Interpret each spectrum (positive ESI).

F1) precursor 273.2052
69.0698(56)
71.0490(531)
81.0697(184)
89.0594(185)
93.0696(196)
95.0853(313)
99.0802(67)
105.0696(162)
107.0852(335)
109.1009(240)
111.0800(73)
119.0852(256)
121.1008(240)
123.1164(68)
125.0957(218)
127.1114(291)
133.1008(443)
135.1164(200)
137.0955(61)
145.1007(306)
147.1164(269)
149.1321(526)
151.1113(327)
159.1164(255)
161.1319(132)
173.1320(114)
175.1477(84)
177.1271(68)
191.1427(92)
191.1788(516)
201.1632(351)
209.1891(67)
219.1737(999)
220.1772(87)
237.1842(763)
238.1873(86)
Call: Ion C15H29O4+, likely [M+H]+ of C15H28O4; structure open. Confidence 0.96. tR 3.4 min.
Peaks:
  237.1842 C15H25O2+ (2 H2O lost)
  219.1737 C15H23O+ (3 H2O lost)
  209.1891 C14H25O+ (CH2O2 + H2O lost)
  201.1632 C15H21+ (H8O4 lost)
  191.1788 C14H23+ (CH6O4 lost)
  191.1427 C13H19O+ (C2H10O3 lost)
  177.1271 C12H17O+ (C3H12O3 lost)
  175.1477 C13H19+ (C2H10O4 lost)
  173.1320 C13H17+
  161.1319 C12H17+
  159.1164 C12H15+
  149.1321 C11H17+
  147.1164 C11H15+
  145.1007 C11H13+
  137.0955 C9H13O+
  135.1164 C10H15+
  133.1008 C10H13+
  127.1114 C8H15O+
  125.0957 C8H13O+
  123.1164 C9H15+
  119.0852 C9H11+
  111.0800 C7H11O+
  109.1009 C8H13+
  107.0852 C8H11+
  105.0696 C8H9+
  99.0802 C6H11O+
  95.0853 C7H11+
  93.0696 C7H9+
  81.0697 C6H9+
  71.0490 C4H7O+
  69.0698 C5H9+

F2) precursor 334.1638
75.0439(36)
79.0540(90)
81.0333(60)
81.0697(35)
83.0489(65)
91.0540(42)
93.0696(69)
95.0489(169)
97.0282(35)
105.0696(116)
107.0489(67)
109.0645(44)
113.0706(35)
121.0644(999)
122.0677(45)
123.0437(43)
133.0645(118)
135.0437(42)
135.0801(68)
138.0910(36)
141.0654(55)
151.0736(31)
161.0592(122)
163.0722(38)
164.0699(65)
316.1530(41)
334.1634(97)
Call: Composition C18H24NO5+; not identified further. Confidence 1.00. tR 3.3 min.
Peaks:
  334.1634 C18H24NO5+ (precursor)
  316.1530 C18H22NO4+ (H2O lost)
  164.0699 C9H10NO2+
  161.0592 C10H9O2+
  135.0801 C9H11O+
  135.0437 C8H7O2+
  133.0645 C9H9O+
  123.0437 C7H7O2+
  121.0644 C8H9O+
  109.0645 C7H9O+
  107.0489 C7H7O+
  105.0696 C8H9+
  95.0489 C6H7O+
  93.0696 C7H9+
  91.0540 C7H7+
  83.0489 C5H7O+
  81.0333 C5H5O+
  79.0540 C6H7+

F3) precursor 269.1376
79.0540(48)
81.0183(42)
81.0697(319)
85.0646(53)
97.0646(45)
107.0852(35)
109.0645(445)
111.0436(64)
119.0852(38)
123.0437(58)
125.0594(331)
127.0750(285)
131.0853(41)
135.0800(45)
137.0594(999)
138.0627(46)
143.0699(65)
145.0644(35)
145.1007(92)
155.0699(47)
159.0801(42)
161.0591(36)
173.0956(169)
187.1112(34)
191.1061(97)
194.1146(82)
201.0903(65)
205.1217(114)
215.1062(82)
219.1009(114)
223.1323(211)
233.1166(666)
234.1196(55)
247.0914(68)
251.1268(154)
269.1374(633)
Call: Composition C14H21O5+; not identified further. Confidence 1.00. tR 3.3 min.
Peaks:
  269.1374 C14H21O5+ (precursor)
  251.1268 C14H19O4+ (H2O lost)
  233.1166 C14H17O3+ (2 H2O lost)
  223.1323 C13H19O3+ (CH2O2 lost)
  219.1009 C13H15O3+ (CH6O2 lost)
  215.1062 C14H15O2+ (3 H2O lost)
  205.1217 C13H17O2+ (CH2O2 + H2O lost)
  201.0903 C13H13O2+ (CH8O3 lost)
  191.1061 C12H15O2+ (C2H6O3 lost)
  173.0956 C12H13O+ (C2H8O4 lost)
  159.0801 C11H11O+
  155.0699 C8H11O3+
  145.1007 C11H13+
  143.0699 C7H11O3+
  137.0594 C8H9O2+
  135.0800 C9H11O+
  131.0853 C10H11+
  127.0750 C7H11O2+
  125.0594 C7H9O2+
  123.0437 C7H7O2+
  111.0436 C6H7O2+
  109.0645 C7H9O+
  97.0646 C6H9O+
  85.0646 C5H9O+
  81.0697 C6H9+
  81.0183 CH5O4+
  79.0540 C6H7+

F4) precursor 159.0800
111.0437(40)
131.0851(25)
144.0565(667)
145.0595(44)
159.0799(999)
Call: Ion C11H11O+, likely [M+H]+ of C11H10O; structure open. Confidence 0.98. tR 3.3 min.
Chance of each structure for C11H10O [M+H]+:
  2-methoxynaphthalene, COc1ccc2ccccc2c1 (0.13)
  1-methoxynaphthalene, COc1cccc2ccccc12 (0.08)
  none of these (0.79)
Peaks:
  159.0799 C11H11O+ (precursor)
  144.0565 C10H8O+•

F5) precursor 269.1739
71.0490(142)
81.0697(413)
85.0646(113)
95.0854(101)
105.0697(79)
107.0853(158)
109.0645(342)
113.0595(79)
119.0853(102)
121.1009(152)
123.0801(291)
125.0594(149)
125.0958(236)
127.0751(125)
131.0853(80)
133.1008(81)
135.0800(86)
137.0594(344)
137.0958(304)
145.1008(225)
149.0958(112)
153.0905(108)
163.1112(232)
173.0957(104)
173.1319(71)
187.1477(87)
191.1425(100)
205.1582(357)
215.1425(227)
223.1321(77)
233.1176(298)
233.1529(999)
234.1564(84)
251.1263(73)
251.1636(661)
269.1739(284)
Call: Composition C15H25O4+; not identified further. Confidence 0.99. tR 3.3 min.
Peaks:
  269.1739 C15H25O4+ (precursor)
  251.1636 C15H23O3+ (H2O lost)
  233.1529 C15H21O2+ (2 H2O lost)
  223.1321 C13H19O3+ (C2H6O lost)
  215.1425 C15H19O+ (3 H2O lost)
  205.1582 C14H21O+ (CH2O2 + H2O lost)
  191.1425 C13H19O+ (C2H6O3 lost)
  187.1477 C14H19+ (CH6O4 lost)
  173.1319 C13H17+ (C2H8O4 lost)
  173.0957 C12H13O+ (C3H12O3 lost)
  163.1112 C11H15O+
  153.0905 C9H13O2+
  149.0958 C10H13O+
  145.1008 C11H13+
  137.0958 C9H13O+
  137.0594 C8H9O2+
  135.0800 C9H11O+
  133.1008 C10H13+
  131.0853 C10H11+
  127.0751 C7H11O2+
  125.0958 C8H13O+
  125.0594 C7H9O2+
  123.0801 C8H11O+
  119.0853 C9H11+
  113.0595 C6H9O2+
  109.0645 C7H9O+
  107.0853 C8H11+
  105.0697 C8H9+
  95.0854 C7H11+
  85.0646 C5H9O+
  81.0697 C6H9+
  71.0490 C4H7O+

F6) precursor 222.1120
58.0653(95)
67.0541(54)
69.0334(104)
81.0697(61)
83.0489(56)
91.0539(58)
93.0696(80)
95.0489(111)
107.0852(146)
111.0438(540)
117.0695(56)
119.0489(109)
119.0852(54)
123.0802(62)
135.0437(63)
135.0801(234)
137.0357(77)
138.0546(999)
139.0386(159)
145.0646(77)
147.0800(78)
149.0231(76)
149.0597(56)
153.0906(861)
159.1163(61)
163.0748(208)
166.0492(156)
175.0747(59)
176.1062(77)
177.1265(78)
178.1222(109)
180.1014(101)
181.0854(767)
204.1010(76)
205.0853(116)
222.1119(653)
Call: Composition C12H16NO3+; not identified further. Confidence 0.98. tR 3.2 min.
Peaks:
  222.1119 C12H16NO3+ (precursor)
  205.0853 C12H13O3+ (NH3 lost)
  204.1010 C12H14NO2+ (H2O lost)
  181.0854 C10H13O3+ (C2H3N lost)
  180.1014 C10H14NO2+ (C2H2O lost)
  178.1222 C11H16NO+ (CO2 lost)
  176.1062 C11H14NO+ (CH2O2 lost)
  175.0747 C11H11O2+ (CH5NO lost)
  166.0492 C8H8NO3+ (C4H8 lost)
  163.0748 C10H11O2+ (C2H5NO lost)
  153.0906 C9H13O2+ (C3H3NO lost)
  149.0597 C9H9O2+ (C3H7NO lost)
  149.0231 C8H5O3+ (C4H11N lost)
  147.0800 C10H11O+ (C2H5NO2 lost)
  145.0646 C10H9O+ (C2H7NO2 lost)
  139.0386 C7H7O3+ (C5H9N lost)
  138.0546 C7H8NO2+ (C5H8O lost)
  135.0801 C9H11O+ (C3H5NO2 lost)
  135.0437 C8H7O2+ (C4H9NO lost)
  123.0802 C8H11O+ (C4H5NO2 lost)
  119.0852 C9H11+
  119.0489 C8H7O+
  117.0695 C9H9+
  111.0438 C6H7O2+
  107.0852 C8H11+
  95.0489 C6H7O+
  93.0696 C7H9+
  91.0539 C7H7+
  83.0489 C5H7O+
  81.0697 C6H9+
  69.0334 C4H5O+
  67.0541 C5H7+
  58.0653 C3H8N+

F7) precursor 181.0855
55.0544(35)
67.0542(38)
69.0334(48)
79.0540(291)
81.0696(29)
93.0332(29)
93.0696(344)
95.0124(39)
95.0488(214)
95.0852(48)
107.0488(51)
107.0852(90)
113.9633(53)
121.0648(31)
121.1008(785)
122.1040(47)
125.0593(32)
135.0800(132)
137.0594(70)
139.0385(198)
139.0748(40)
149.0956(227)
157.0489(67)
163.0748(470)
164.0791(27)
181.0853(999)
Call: Composition C10H13O3+; not identified further. Confidence 1.00. tR 3.4 min.
Peaks:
  181.0853 C10H13O3+ (precursor)
  163.0748 C10H11O2+ (H2O lost)
  139.0748 C8H11O2+ (C2H2O lost)
  139.0385 C7H7O3+ (C3H6 lost)
  137.0594 C8H9O2+ (C2H4O lost)
  135.0800 C9H11O+ (CH2O2 lost)
  125.0593 C7H9O2+ (C3H4O lost)
  107.0852 C8H11+ (C2H2O3 lost)
  107.0488 C7H7O+ (C3H6O2 lost)
  95.0852 C7H11+ (C3H2O3 lost)
  95.0488 C6H7O+ (C4H6O2 lost)
  95.0124 C5H3O2+ (C5H10O lost)
  93.0696 C7H9+ (C3H4O3 lost)
  79.0540 C6H7+
  69.0334 C4H5O+
  67.0542 C5H7+
  55.0544 C4H7+

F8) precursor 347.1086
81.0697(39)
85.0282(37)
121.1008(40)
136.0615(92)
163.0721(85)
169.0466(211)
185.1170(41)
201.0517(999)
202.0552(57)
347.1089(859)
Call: Ion C16H20NaO7+, likely [M+Na]+ of C16H20O7; structure open. Confidence 0.95. tR 3.4 min.
Peaks:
  347.1089 C16H20NaO7+ (precursor)
  201.0517 C10H10NaO3+
  185.1170 C10H17O3+
  169.0466 C6H10NaO4+
  163.0721 C8H12NaO2+

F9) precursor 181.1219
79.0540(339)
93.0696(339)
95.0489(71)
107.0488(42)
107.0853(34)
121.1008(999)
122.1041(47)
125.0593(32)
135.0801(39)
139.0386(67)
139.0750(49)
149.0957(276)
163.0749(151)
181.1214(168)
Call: Composition C11H17O2+; not identified further. Confidence 1.00. tR 3.4 min.
Peaks:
  181.1214 C11H17O2+ (precursor)
  149.0957 C10H13O+ (CH4O lost)
  139.0750 C8H11O2+ (C3H6 lost)
  107.0488 C7H7O+ (C4H10O lost)
  95.0489 C6H7O+ (C5H10O lost)
  93.0696 C7H9+ (C4H8O2 lost)
  79.0540 C6H7+

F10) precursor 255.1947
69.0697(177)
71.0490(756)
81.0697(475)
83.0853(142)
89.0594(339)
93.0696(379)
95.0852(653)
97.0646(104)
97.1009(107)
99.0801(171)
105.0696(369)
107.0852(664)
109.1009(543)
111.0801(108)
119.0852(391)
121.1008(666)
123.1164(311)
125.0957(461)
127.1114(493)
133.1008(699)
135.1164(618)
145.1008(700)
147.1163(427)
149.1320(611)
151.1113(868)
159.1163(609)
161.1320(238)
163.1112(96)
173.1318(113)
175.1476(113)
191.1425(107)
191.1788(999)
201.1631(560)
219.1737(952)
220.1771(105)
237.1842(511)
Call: Composition C15H27O3+; not identified further. Confidence 1.00. tR 3.4 min.
Peaks:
  237.1842 C15H25O2+ (H2O lost)
  219.1737 C15H23O+ (2 H2O lost)
  201.1631 C15H21+ (3 H2O lost)
  191.1788 C14H23+ (CH2O2 + H2O lost)
  191.1425 C13H19O+ (C2H8O2 lost)
  175.1476 C13H19+ (C2H8O3 lost)
  173.1318 C13H17+ (C2H10O3 lost)
  161.1320 C12H17+ (C3H10O3 lost)
  159.1163 C12H15+ (C3H12O3 lost)
  151.1113 C10H15O+
  149.1320 C11H17+
  135.1164 C10H15+
  133.1008 C10H13+
  127.1114 C8H15O+
  125.0957 C8H13O+
  123.1164 C9H15+
  119.0852 C9H11+
  111.0801 C7H11O+
  109.1009 C8H13+
  107.0852 C8H11+
  105.0696 C8H9+
  99.0801 C6H11O+
  97.1009 C7H13+
  97.0646 C6H9O+
  95.0852 C7H11+
  93.0696 C7H9+
  83.0853 C6H11+
  81.0697 C6H9+
  71.0490 C4H7O+
  69.0697 C5H9+

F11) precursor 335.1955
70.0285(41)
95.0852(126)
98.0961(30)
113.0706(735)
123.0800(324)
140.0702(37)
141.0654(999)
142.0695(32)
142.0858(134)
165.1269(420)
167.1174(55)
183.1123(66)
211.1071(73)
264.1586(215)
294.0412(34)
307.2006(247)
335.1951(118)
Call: Composition C18H27N2O4+; not identified further. Likely class: Carboxylic acids and derivatives. Confidence 0.93. tR 3.2 min.
Peaks:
  335.1951 C18H27N2O4+ (precursor)
  307.2006 C17H27N2O3+ (CO lost)
  264.1586 C15H22NO3+ (C3H5NO lost)
  211.1071 C10H15N2O3+
  183.1123 C9H15N2O2+
  167.1174 C9H15N2O+
  165.1269 C11H17O+
  142.0858 C7H12NO2+
  141.0654 C6H9N2O2+
  123.0800 C8H11O+
  113.0706 C5H9N2O+
  95.0852 C7H11+
  70.0285 C3H4NO+

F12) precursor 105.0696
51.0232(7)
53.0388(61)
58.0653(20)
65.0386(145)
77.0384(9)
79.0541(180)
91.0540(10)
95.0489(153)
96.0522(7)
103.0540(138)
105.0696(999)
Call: Composition C8H9+; not identified further. Confidence 0.97. tR 3.2 min.
Chance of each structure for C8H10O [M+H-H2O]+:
  2-Phenylethanol, OCCc1ccccc1 (0.15)
  1-Phenylethanol, CC(O)c1ccccc1 (0.07)
  4-Ethylphenol, CCc1ccc(O)cc1 (0.06)
  none of these (0.72)
Peaks:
  105.0696 C8H9+ (precursor)
  91.0540 C7H7+ (CH2 lost)
  79.0541 C6H7+ (C2H2 lost)
  77.0384 C6H5+ (C2H4 lost)
  65.0386 C5H5+ (C3H4 lost)
  53.0388 C4H5+ (C4H4 lost)

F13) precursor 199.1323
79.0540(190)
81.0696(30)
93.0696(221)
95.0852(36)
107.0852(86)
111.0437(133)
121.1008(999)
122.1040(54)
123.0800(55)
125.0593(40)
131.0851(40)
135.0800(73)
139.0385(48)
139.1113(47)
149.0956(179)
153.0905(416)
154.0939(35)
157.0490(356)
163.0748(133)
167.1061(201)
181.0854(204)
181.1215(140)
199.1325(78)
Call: Ion C11H19O3+, likely [M+H]+ of C11H18O3; structure open. Confidence 0.95. tR 3.4 min.
Peaks:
  199.1325 C11H19O3+ (precursor)
  181.1215 C11H17O2+ (H2O lost)
  167.1061 C10H15O2+ (CH4O lost)
  153.0905 C9H13O2+ (C2H6O lost)
  149.0956 C10H13O+ (CH6O2 lost)
  139.1113 C9H15O+ (C2H4O2 lost)
  135.0800 C9H11O+ (C2H8O2 lost)
  131.0851 C10H11+ (CH8O3 lost)
  125.0593 C7H9O2+ (C4H10O lost)
  123.0800 C8H11O+ (C3H8O2 lost)
  111.0437 C6H7O2+ (C5H12O lost)
  107.0852 C8H11+ (C3H8O3 lost)
  93.0696 C7H9+
  79.0540 C6H7+

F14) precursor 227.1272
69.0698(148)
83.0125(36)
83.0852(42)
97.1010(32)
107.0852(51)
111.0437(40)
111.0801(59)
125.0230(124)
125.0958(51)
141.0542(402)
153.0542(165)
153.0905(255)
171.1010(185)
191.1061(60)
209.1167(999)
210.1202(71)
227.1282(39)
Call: Ion C12H19O4+, likely [M+H]+ of C12H18O4; structure open. Confidence 0.99. tR 3.3 min.
Chance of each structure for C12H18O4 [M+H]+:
  Diapopyrone, Cc1c(O)cc(CCC(C)C(C)O)oc1=O (0.22)
  Sydowiones B, CCC(C)C(O)Cc1cc(O)c(C)c(=O)o1 (0.06)
  none of these (0.72)
Peaks:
  227.1282 C12H19O4+ (precursor)
  209.1167 C12H17O3+ (H2O lost)
  191.1061 C12H15O2+ (2 H2O lost)
  171.1010 C9H15O3+ (C3H4O lost)
  153.0905 C9H13O2+ (C3H6O2 lost)
  153.0542 C8H9O3+ (C4H10O lost)
  141.0542 C7H9O3+ (C5H10O lost)
  125.0958 C8H13O+
  125.0230 C6H5O3+
  111.0801 C7H11O+
  111.0437 C6H7O2+
  107.0852 C8H11+
  83.0852 C6H11+
  69.0698 C5H9+

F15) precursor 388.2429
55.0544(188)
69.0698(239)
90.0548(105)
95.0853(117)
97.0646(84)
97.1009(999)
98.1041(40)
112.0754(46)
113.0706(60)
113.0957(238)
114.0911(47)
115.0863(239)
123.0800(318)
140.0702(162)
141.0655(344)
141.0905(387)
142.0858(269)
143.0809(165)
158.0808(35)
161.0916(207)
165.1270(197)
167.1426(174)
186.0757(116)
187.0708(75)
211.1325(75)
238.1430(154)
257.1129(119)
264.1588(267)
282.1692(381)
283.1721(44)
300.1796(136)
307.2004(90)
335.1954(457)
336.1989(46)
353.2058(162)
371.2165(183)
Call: Ion C18H34N3O6+, likely [M+NH4]+ of C18H30N2O6; structure open. Confidence 0.80. tR 3.2 min.
Peaks:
  371.2165 C18H31N2O6+ (NH3 lost)
  353.2058 C18H29N2O5+ (H2O + NH3 lost)
  335.1954 C18H27N2O4+ (2 H2O + NH3 lost)
  307.2004 C17H27N2O3+ (CH7NO3 lost)
  300.1796 C15H26NO5+ (C3H8N2O lost)
  282.1692 C15H24NO4+
  264.1588 C15H22NO3+
  257.1129 C11H17N2O5+
  238.1430 C13H20NO3+
  211.1325 C12H19O3+
  187.0708 C7H11N2O4+
  186.0757 C8H12NO4+
  167.1426 C11H19O+
  165.1270 C11H17O+
  161.0916 C6H13N2O3+
  143.0809 C6H11N2O2+
  142.0858 C7H12NO2+
  141.0905 C8H13O2+
  141.0655 C6H9N2O2+
  140.0702 C7H10NO2+
  123.0800 C8H11O+
  115.0863 C5H11N2O+
  114.0911 C6H12NO+
  113.0957 C7H13O+
  113.0706 C5H9N2O+
  112.0754 C6H10NO+
  97.1009 C7H13+
  97.0646 C6H9O+
  95.0853 C7H11+
  90.0548 C3H8NO2+
  69.0698 C5H9+
  55.0544 C4H7+

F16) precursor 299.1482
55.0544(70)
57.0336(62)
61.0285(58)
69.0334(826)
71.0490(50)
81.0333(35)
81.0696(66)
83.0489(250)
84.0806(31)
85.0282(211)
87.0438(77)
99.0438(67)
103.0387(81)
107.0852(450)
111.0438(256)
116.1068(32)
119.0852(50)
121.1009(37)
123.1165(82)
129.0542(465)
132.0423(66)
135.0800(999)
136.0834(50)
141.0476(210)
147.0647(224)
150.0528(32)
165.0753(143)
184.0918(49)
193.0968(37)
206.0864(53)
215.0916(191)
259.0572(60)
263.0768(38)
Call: Ion C15H23O6+, likely [M+H]+ of C15H22O6; structure open. Confidence 0.96. tR 3.3 min.
Chance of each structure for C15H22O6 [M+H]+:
  Cc1ccc(C2OCC(O)C(C(O)C(O)CO)O2)cc1C (0.14)
  Cc1ccc(C2OC(CO)C(O)C(C(O)CO)O2)cc1C (0.11)
  Cc1ccc(C2OCC(O)C(C(O)C(O)CO)O2)c(C)c1 (0.05)
  none of these (0.70)
Peaks:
  215.0916 C10H15O5+ (C5H8O lost)
  165.0753 C6H13O5+
  147.0647 C6H11O4+
  135.0800 C9H11O+
  129.0542 C6H9O3+
  123.1165 C9H15+
  119.0852 C9H11+
  111.0438 C6H7O2+
  107.0852 C8H11+
  103.0387 C4H7O3+
  99.0438 C5H7O2+
  87.0438 C4H7O2+
  85.0282 C4H5O2+
  83.0489 C5H7O+
  81.0696 C6H9+
  71.0490 C4H7O+
  69.0334 C4H5O+
  61.0285 C2H5O2+
  57.0336 C3H5O+
  55.0544 C4H7+

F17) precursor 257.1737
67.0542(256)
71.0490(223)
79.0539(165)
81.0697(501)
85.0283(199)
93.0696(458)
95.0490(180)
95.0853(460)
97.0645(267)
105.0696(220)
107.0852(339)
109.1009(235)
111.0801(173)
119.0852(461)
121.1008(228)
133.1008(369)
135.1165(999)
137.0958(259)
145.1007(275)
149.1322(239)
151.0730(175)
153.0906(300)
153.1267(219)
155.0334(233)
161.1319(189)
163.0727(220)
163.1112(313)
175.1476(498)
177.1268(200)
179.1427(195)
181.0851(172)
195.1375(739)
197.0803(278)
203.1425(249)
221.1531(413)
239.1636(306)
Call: Ion C14H25O4+, likely [M+H]+ of C14H24O4; structure open. Confidence 0.81. tR 3.4 min.
Peaks:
  239.1636 C14H23O3+ (H2O lost)
  221.1531 C14H21O2+ (2 H2O lost)
  203.1425 C14H19O+ (3 H2O lost)
  195.1375 C12H19O2+ (C2H6O2 lost)
  179.1427 C12H19O+ (C2H6O3 lost)
  177.1268 C12H17O+ (C2H8O3 lost)
  175.1476 C13H19+ (CH6O4 lost)
  163.1112 C11H15O+ (C3H10O3 lost)
  161.1319 C12H17+ (C2H8O4 lost)
  153.1267 C10H17O+
  153.0906 C9H13O2+
  149.1322 C11H17+
  145.1007 C11H13+
  137.0958 C9H13O+
  135.1165 C10H15+
  133.1008 C10H13+
  119.0852 C9H11+
  111.0801 C7H11O+
  109.1009 C8H13+
  107.0852 C8H11+
  105.0696 C8H9+
  97.0645 C6H9O+
  95.0853 C7H11+
  95.0490 C6H7O+
  93.0696 C7H9+
  85.0283 C4H5O2+
  81.0697 C6H9+
  79.0539 C6H7+
  71.0490 C4H7O+
  67.0542 C5H7+

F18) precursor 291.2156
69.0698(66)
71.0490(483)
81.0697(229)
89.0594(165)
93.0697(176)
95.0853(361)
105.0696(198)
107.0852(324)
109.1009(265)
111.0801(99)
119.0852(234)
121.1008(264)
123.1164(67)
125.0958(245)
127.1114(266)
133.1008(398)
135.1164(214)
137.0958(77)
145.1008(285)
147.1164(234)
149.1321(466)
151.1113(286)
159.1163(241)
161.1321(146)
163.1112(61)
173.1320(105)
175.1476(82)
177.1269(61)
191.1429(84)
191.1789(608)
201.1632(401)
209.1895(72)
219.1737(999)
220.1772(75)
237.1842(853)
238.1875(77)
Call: Ion C15H31O5+, likely [M+H]+ of C15H30O5; structure open. Confidence 0.99. tR 3.3 min.
Peaks:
  237.1842 C15H25O2+ (3 H2O lost)
  219.1737 C15H23O+ (H8O4 lost)
  209.1895 C14H25O+ (CH6O4 lost)
  201.1632 C15H21+ (H10O5 lost)
  191.1789 C14H23+
  191.1429 C13H19O+
  177.1269 C12H17O+
  175.1476 C13H19+
  173.1320 C13H17+
  161.1321 C12H17+
  159.1163 C12H15+
  151.1113 C10H15O+
  149.1321 C11H17+
  147.1164 C11H15+
  145.1008 C11H13+
  137.0958 C9H13O+
  135.1164 C10H15+
  133.1008 C10H13+
  127.1114 C8H15O+
  125.0958 C8H13O+
  123.1164 C9H15+
  119.0852 C9H11+
  111.0801 C7H11O+
  109.1009 C8H13+
  107.0852 C8H11+
  105.0696 C8H9+
  95.0853 C7H11+
  93.0697 C7H9+
  89.0594 C4H9O2+
  81.0697 C6H9+
  71.0490 C4H7O+
  69.0698 C5H9+

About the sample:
Species: Alternaria
Mass spectrometer: Q Exactive
Study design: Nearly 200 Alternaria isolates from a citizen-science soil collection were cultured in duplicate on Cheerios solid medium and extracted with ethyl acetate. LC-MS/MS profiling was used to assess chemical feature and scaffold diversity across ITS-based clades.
Time: 3 weeks
Extract: ethyl acetate
Method: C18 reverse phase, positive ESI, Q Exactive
Material: fungal culture extract
Study: Chemical and Genetic Fungal Diversity
